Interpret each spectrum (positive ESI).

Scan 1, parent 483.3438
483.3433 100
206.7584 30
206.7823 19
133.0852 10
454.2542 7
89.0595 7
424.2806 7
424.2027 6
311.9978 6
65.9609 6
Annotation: Unassigned. RT = 5.7 min

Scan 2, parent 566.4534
104.1072 100 C5H14NO+
566.4529 33 C30H65NO6P+ precursor
184.0726 19 C5H15NO4P+
86.0968 17 C5H12N+
124.9995 7 C2H6O4P+
60.0812 5 C3H10N+
Annotation: Ion formula C30H65NO6P+; adduct and structure open. Likely class: Glycerophospholipids. RT = 6.2 min

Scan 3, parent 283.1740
89.0601 100 C4H9O2+ (loss of C8H18O5)
133.0860 48 C6H13O3+ (loss of C6H14O4)
283.1749 11 C12H27O7+ precursor
177.1115 6 C8H17O4+ (loss of C4H10O3)
252.7655 5
Annotation: [M+H]+ of C12H26O7: Hexaethylene glycol, OCCOCCOCCOCCOCCOCCO, or an isomer much like it. Likely class: Organooxygen compounds. RT = 4.5 min.
Possible structures for C12H26O7 [M+H]+ (probability): Hexaethylene glycol, OCCOCCOCCOCCOCCOCCO 47%; other 53%

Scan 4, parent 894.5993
184.0727 100 C5H15NO4P+
86.0969 16 C5H12N+
124.9998 10 C2H6O4P+
894.5939 8 C53H85NO8P+ precursor
Annotation: The ion is best explained as C53H85NO8P+. RT = 6.9 min

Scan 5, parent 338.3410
338.3405 100 C22H44NO+ precursor
69.0703 15 C5H9+
321.3139 13
57.0705 10 C4H9+
83.0856 10 C6H11+
97.1012 10 C7H13+
135.1161 6 C10H15+
81.0699 5 C6H9+
95.0857 5 C7H11+
303.3043 5 C22H39+ (loss of H2O + NH3)
71.0860 4 C5H11+
93.0704 4 C7H9+
100.0758 3 C5H10NO+
111.1167 3 C8H15+
Annotation: Ion formula C22H44NO+; adduct and structure open. RT = 5.4 min

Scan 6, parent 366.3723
366.3722 100 C24H48NO+ precursor
69.0704 25 C5H9+
83.0861 23 C6H11+
349.3455 19
97.1012 15 C7H13+
71.0859 13 C5H11+
81.0701 13 C6H9+
95.0857 13 C7H11+
57.0705 8 C4H9+
149.1315 5
107.0853 5 C8H11+
97.0649 4 C6H9O+
135.1168 4 C10H15+
272.1620 4
Annotation: Ion formula C24H48NO+; adduct and structure open. Likely class: Fatty Acyls. RT = 6.8 min

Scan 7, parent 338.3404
338.3407 100 C22H44NO+ precursor
83.0859 22 C6H11+
69.0704 21 C5H9+
97.1014 21 C7H13+
321.3141 18
95.0859 14 C7H11+
81.0703 12 C6H9+
57.0705 12 C4H9+
303.3033 12
71.0861 9 C5H11+
135.1165 9 C10H15+
55.0549 9 C4H7+
109.1014 8 C8H13+
121.1009 8 C9H13+
Annotation: Ion formula C22H44NO+; adduct and structure open. Likely class: Fatty Acyls. RT = 5.0 min

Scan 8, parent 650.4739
184.0728 100 C5H15NO4P+
86.0967 13 C5H12N+
650.4741 11 C34H69NO8P+ precursor
124.9999 7 C2H6O4P+
Annotation: Lipid: PC 26:0 (C34H68NO8P, [M+H]+). RT = 5.9 min

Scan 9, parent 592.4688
104.1071 100 C5H14NO+
592.4684 46 C32H67NO6P+ precursor
184.0728 19 C5H15NO4P+
86.0967 15 C5H12N+
124.9998 9 C2H6O4P+
60.0815 7 C3H10N+
Annotation: Lipid LPC O-24:1 (C32H66NO6P, [M+H]+); chains and positions are not fixed. RT = 6.2 min

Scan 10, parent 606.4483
184.0729 100 C5H15NO4P+
104.1071 89 C5H14NO+
606.4521 40 C32H65NO7P+ precursor
86.0967 37 C5H12N+
124.9996 13 C2H6O4P+
60.0815 6 C3H10N+
Annotation: [M+H]+ of LPC 24:1, C32H64NO7P (rule-based lipid annotation). RT = 5.1 min

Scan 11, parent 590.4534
590.4555 100 C32H65NO6P+ precursor
104.1072 74 C5H14NO+
86.0968 46 C5H12N+
184.0730 29 C5H15NO4P+
124.9998 27 C2H6O4P+
181.0252 17
240.0998 5 C8H19NO5P+
Annotation: Ion formula C32H65NO6P+; adduct and structure open. Likely class: Glycerophospholipids. RT = 5.8 min

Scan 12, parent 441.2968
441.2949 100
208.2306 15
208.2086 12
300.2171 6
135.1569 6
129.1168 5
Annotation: Not annotated. RT = 6.9 min

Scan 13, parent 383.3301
383.3300 100 C27H43O+ precursor
81.0704 17 C6H9+
247.2414 5 C18H31+ (loss of C9H12O)
95.0859 5 C7H11+
121.1017 4 C9H13+
178.2315 4
99.1368 3
Annotation: Ion formula C27H43O+; adduct and structure open. Likely class: Steroids and steroid derivatives. RT = 6.8 min.
Possible structures (probability): 3,5-cholestadien-7-one, CC(C)CCCC(C)C1CCC2C3C(=O)C=C4C=CCCC4(C)C3CCC12C as [M+H]+ 30%; CC(C)CCCC(C)C1CCC2C3C(C=O)=C4C=CCCC4(C)C3CCC12C as [M+H]+ 17%; 7-Oxocholesterol, CC(C)CCCC(C)C1CCC2C3C(=O)C=C4CC(O)CCC4(C)C3CCC12C as [M+H-H2O]+ 4%; other 49%

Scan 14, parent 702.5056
184.0727 100 C5H15NO4P+
86.0967 13 C5H12N+
702.5054 11 C38H73NO8P+ precursor
125.0000 6 C2H6O4P+
Annotation: phosphatidylcholine; PC 30:2; C38H72NO8P; [M+H]+. Sum composition; the individual chains are not resolved. RT = 6.4 min

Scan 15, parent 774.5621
184.0730 100 C5H15NO4P+
86.0968 13 C5H12N+
124.9996 11 C2H6O4P+
208.7870 9
774.5579 8 C42H81NO9P+ precursor
Annotation: Ion formula C42H81NO9P+; adduct and structure open. Likely class: Glycerophospholipids. RT = 5.1 min

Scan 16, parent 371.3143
147.0648 100 C6H11O4+
129.0545 89 C6H9O3+
101.0599 56 C5H9O2+
111.0441 49 C6H7O2+
71.0861 24 C5H11+
57.0704 14 C4H9+ (piece *CCCC)
83.0494 11 C5H7O+
55.0549 11 C4H7+
89.0602 10
Annotation: Neutral formula C22H42O4 ([M+H]+); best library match Di(2-ethylhexyl) adipate, SMILES CCCCC(CC)COC(=O)CCCCC(=O)OCC(CC)CCCC. Belongs to Lipids and lipid-like molecules > Fatty Acyls. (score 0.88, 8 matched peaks). RT = 3.6 min

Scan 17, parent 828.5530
184.0728 100 C5H15NO4P+
86.0968 20 C5H12N+
124.9995 12 C2H6O4P+
Annotation: Level 3: PC 40:9 | C48H78NO8P | [M+H]+. RT = 6.8 min

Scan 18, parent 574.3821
104.1070 100 C5H14NO+
574.3820 53 C28H58NNaO7P+ precursor
515.3090 44
146.9815 17 C2H5NaO4P+
86.0968 12 C5H12N+
369.3381 7 C23H45O3+
190.1348 5
305.8783 5
337.8049 5
Annotation: Likely formula C28H58NO7P ([M+Na]+, ion C28H58NNaO7P+). Likely class: Glycerophospholipids. RT = 3.7 min

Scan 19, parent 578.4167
184.0729 100 C5H15NO4P+
104.1072 86 C5H14NO+
578.4143 51 C30H61NO7P+ precursor
86.0967 26 C5H12N+
60.0815 11 C3H10N+
124.9993 5 C2H6O4P+
Annotation: Level 3: LPC 22:1 | C30H60NO7P | [M+H]+. The chain is known only by its carbons and double bonds. RT = 3.6 min

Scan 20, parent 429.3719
165.0906 100 C10H13O2+
429.3713 96 C29H49O2+ precursor
163.1115 20 C11H15O+
149.0954 16 C10H13O+
191.1058 14
177.0909 13 C11H13O2+
71.0859 12 C5H11+
205.1216 12 C13H17O2+
57.0705 12 C4H9+
Annotation: Ion formula C29H49O2+; adduct and structure open. Likely class: Prenol lipids. RT = 7.0 min.
Possible structures for C29H48O2 [M+H]+ (probability): Cc1c(C)c2c(c(C)c1O)CCC(C)(C=CCC(C)CCCC(C)CCCC(C)C)O2 26%; other 74%

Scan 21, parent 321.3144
321.3141 100 C22H41O+ precursor
69.0703 28 C5H9+
95.0857 24 C7H11+
83.0859 23 C6H11+
81.0703 23 C6H9+
97.1014 22 C7H13+
303.3041 17 C22H39+ (loss of H2O)
109.1013 16 C8H13+
55.0548 11 C4H7+
67.0547 10 C5H7+
111.1168 9 C8H15+
121.1009 8 C9H13+
123.1168 8 C9H15+ (loss of C13H26O)
135.1161 8 C10H15+ (loss of C12H26O)
Annotation: Ion formula C22H41O+; adduct and structure open. Likely class: Fatty Acyls. Possibly formed in the source. RT = 4.9 min

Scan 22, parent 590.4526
104.1072 100 C5H14NO+
590.4528 45 C32H65NO6P+ precursor
86.0968 18 C5H12N+
184.0728 18 C5H15NO4P+
124.9996 12 C2H6O4P+
60.0814 8 C3H10N+
Annotation: Ion formula C32H65NO6P+; adduct and structure open. Likely class: Glycerophospholipids. RT = 4.5 min

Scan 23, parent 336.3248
336.3252 100 C22H42NO+ precursor
319.2989 63 C22H39O+ (loss of NH3)
95.0859 47 C7H11+
81.0703 44 C6H9+
69.0704 31 C5H9+
109.1013 30 C8H13+
83.0858 28 C6H11+
97.1015 25 C7H13+
301.2890 23 C22H37+ (loss of H2O + NH3)
67.0549 23 C5H7+
55.0549 16 C4H7+
123.1168 16 C9H15+
121.1011 13 C9H13+
57.0705 10 C4H9+
Annotation: Ion formula C22H42NO+; adduct and structure open. RT = 3.6 min

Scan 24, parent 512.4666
85.0288 100 C4H5O2+
512.4661 85 C31H62NO4+ precursor
206.9256 18
89.0596 9
60.0813 6 C3H10N+
Annotation: Ion formula C31H62NO4+; adduct and structure open. Likely class: Fatty Acyls. RT = 6.6 min

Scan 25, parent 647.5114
184.0729 100 C5H15NO4P+
86.0969 13 C5H12N+
124.9996 9 C2H6O4P+
Annotation: Lipid: SM 30:1;O2 (C35H71N2O6P, [M+H]+). Sum composition; the individual chains are not resolved. RT = 5.8 min

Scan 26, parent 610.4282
151.0750 100 C9H11O2+
417.3719 37 C28H49O2+ (loss of C6H11NO6)
141.0182 4 C6H5O4+
Annotation: Likely formula C34H56O8 ([M+NH4]+, ion C34H60NO8+). Likely class: Prenol lipids. RT = 4.5 min.
Possible structures for C34H56O8 [M+NH4]+ (probability): Cc1c(OC2OC(C(=O)O)C(O)C(O)C2O)cc2c(c1C)OC(C)(CCCC(C)CCCC(C)CCCC(C)C)CC2 (in silico) 18%; Cc1cc(OC2OC(C(=O)O)C(O)C(O)C2O)c(C)c2c1OC(C)(CCCC(C)CCCC(C)CCCC(C)C)CC2 (in silico) 3%; other 79%

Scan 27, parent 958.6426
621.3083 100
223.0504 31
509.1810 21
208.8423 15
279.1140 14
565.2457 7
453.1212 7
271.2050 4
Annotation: No confident match or formula. RT = 5.0 min

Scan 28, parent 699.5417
184.0728 100 C5H15NO4P+
119.0854 12 C9H11+
86.0969 12 C5H12N+
699.5375 8 C39H76N2O6P+ precursor
124.9998 6 C2H6O4P+
Annotation: [M+H]+ of SM 34:3;O2, C39H75N2O6P (rule-based lipid annotation). Sum composition; the individual chains are not resolved. RT = 6.5 min

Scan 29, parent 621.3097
223.0513 100 C11H12O3P+
621.3092 75 C33H51O7P2+ precursor
509.1848 58 C25H35O7P2+ (loss of C8H16)
279.1135 45 C8H25O6P2+
57.0706 39 C4H9+
565.2464 34 C29H43O7P2+ (loss of C4H8)
335.1767 27 C19H28O3P+
184.0731 27 C9H12O4+•
453.1216 25 C21H27O7P2+ (loss of C12H24)
271.2040 24
147.1165 21 C11H15+
159.0800 17 C11H11O+
241.0618 15 C11H14O4P+
215.1422 15
Annotation: Likely formula C33H50O7P2 ([M+H]+, ion C33H51O7P2+). RT = 4.9 min.
Possible structures for C33H50O7P2 [M+H]+ (probability): CC(C)(C)c1ccc(OP2OCC3(CO2)COP(=O)(Oc2ccc(C(C)(C)C)cc2C(C)(C)C)OC3)c(C(C)(C)C)c1 30%; CC(C)(C)c1ccc(OP2(=O)OCC3(CO2)COP(=O)(c2ccc(C(C)(C)C)cc2C(C)(C)C)OC3)c(C(C)(C)C)c1 (in silico) 3%; other 67%

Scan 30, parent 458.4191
458.4194 100 C27H56NO4+ precursor
174.1486 60 C9H20NO2+
156.1379 28 C9H18NO+
98.0966 27 C6H12N+
325.3094 26 C21H41O2+ (loss of C6H15NO2)
116.1069 6 C6H14NO+
114.0911 5 C6H12NO+
59.0497 3 C3H7O+
57.0705 3 C4H9+
71.0860 3 C5H11+
95.0859 3 C7H11+
Annotation: Ion formula C27H56NO4+; adduct and structure open. Likely class: Fatty Acyls. RT = 3.7 min

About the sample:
Organism or sample type: Homo sapiens
Acquired on: Q-Exactive HF
This injection: time: before training; treatment: before mindfulness training (control)
Dataset: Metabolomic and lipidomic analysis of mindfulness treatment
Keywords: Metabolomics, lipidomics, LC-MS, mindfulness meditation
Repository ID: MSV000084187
